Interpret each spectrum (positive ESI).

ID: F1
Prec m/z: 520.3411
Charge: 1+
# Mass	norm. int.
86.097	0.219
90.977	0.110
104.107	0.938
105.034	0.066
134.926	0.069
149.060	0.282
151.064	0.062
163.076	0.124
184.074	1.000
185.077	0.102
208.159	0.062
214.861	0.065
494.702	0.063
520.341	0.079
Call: LPC 18:2, C26H50NO7P, [M+H]+; lysophosphatidylcholine by its class-specific fragments. The chain is known only by its carbons and double bonds. Retention time: 310 s.

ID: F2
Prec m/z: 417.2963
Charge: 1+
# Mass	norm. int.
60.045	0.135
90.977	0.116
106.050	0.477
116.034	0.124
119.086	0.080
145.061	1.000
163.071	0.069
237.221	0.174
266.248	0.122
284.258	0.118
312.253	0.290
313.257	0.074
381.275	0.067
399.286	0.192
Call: Ion C21H41N2O6+, likely [M+H]+ of C21H40N2O6; structure open. Confidence 0.98. Retention time: 311 s.
Possible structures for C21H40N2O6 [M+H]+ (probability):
- 0.15 CCCCCCCCCCCCCC(O)CC(=O)NCC(=O)NC(CO)C(=O)O (in silico)
- 0.06 CC(C)CCCCCCCCCCC(O)CC(=O)NCC(=O)NC(CO)C(=O)O (in silico)
- 0.79 something else

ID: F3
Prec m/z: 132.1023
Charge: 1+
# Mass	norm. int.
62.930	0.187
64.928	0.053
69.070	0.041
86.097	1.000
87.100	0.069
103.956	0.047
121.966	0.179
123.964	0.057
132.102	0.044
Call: Ion C6H14NO2+, likely [M+H]+ of C6H13NO2; structure open. Confidence 1.00. Retention time: 313 s.
Possible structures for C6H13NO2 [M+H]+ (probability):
- 0.34 Leucine, CC(C)CC(N)C(=O)O
- 0.13 Isoleucine, CCC(C)C(N)C(=O)O
- 0.53 something else

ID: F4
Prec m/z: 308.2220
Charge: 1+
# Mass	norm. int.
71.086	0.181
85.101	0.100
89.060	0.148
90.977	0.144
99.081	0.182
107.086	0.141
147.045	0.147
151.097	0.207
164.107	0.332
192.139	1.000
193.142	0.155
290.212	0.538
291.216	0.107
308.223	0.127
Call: Ion C18H30NO3+, likely [M+H]+ of C18H29NO3; structure open. Confidence 0.90. Retention time: 315 s.

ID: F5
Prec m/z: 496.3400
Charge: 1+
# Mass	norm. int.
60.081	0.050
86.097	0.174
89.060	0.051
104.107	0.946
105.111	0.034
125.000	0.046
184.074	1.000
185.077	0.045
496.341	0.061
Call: Fragments are those of a lysophosphatidylcholine. Mass fits LPC 16:0, C24H50NO7P, as [M+H]+. The spectrum gives chain length, not branching or attachment site. Retention time: 320 s.

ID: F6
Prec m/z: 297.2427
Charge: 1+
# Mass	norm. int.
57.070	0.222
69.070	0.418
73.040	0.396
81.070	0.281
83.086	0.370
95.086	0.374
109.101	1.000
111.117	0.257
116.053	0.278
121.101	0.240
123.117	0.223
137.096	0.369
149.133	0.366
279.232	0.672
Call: Ion formula C18H33O3+; adduct and structure open. Confidence 1.00. Retention time: 322 s.

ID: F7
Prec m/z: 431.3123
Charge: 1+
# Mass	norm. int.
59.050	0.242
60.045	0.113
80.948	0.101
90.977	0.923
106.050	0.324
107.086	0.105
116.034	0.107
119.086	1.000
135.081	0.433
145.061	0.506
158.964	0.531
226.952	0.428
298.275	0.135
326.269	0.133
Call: Ion C22H43N2O6+, likely [M+H]+ of C22H42N2O6; structure open. Confidence 0.98. Retention time: 323 s.
Possible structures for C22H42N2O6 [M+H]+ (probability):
- 0.28 N-3-hydroxy-13-methyl-hexadecanoyl glycyl-serine, CC(C)CCCCCCCCCCCC(O)CC(=O)NCC(=O)NC(CO)C(=O)O
- 0.03 CCCCCCCCCCCCCCC(O)CC(=O)NCC(=O)NC(CO)C(=O)O (in silico)
- 0.69 something else

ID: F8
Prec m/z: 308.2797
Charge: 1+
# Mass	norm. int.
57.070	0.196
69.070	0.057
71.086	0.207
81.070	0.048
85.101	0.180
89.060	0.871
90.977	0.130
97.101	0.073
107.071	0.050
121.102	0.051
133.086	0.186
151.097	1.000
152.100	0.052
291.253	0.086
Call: Ion C16H38NO4+, likely [M+NH4]+ of C16H34O4; structure open. Confidence 0.97. Retention time: 324 s.
Possible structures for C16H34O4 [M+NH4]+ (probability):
- 0.49 2-[2-(2-decoxyethoxy)ethoxy]ethanol, CCCCCCCCCCOCCOCCOCCO
- 0.14 2-[2-[2-(8-methylnonoxy)ethoxy]ethoxy]ethanol, CC(C)CCCCCCCOCCOCCOCCO
- 0.06 2-[2-[2-(3-methylnonoxy)ethoxy]ethoxy]ethanol, CCCCCCC(C)CCOCCOCCOCCO
- 0.04 2-[2-[2-(7-methylnonoxy)ethoxy]ethoxy]ethanol, CCC(C)CCCCCCOCCOCCOCCO
- 0.27 something else

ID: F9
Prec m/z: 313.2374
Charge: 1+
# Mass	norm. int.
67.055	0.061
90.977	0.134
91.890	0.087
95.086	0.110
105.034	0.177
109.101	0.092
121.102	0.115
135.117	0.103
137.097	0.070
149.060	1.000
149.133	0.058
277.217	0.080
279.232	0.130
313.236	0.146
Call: Ion formula probably C18H33O4+. This ion alone may not settle the call. Confidence 0.89. Retention time: 325 s.

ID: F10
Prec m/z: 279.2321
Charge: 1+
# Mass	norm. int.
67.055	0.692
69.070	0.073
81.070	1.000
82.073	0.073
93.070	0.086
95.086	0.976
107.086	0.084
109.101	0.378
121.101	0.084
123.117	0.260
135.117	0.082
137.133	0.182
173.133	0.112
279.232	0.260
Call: Ion formula C18H31O2+; adduct and structure open. Class: Fatty Acyls. Confidence 1.00. Retention time: 326 s.

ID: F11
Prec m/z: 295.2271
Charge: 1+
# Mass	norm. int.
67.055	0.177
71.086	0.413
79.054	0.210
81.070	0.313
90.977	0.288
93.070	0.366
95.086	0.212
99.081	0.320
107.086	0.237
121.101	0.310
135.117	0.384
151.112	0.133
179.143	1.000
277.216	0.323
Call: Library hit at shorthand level: FA 18:3;O | C18H30O3 | [M+H]+. The places of the oxygens and of any double bond are not determined. Retention time: 334 s.

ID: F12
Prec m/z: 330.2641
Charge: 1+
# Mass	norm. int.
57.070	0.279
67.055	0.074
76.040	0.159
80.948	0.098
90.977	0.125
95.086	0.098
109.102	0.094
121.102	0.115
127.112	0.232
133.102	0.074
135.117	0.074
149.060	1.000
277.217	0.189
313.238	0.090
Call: Ion formula C18H36NO4+; adduct and structure open. Confidence 0.99. Retention time: 335 s.

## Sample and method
Species: Homo sapiens
Mass spectrometer: Q Exactive
Study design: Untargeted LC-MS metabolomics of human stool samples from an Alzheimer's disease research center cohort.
Material: stool
Title: U19 Stanford ADRC Samples
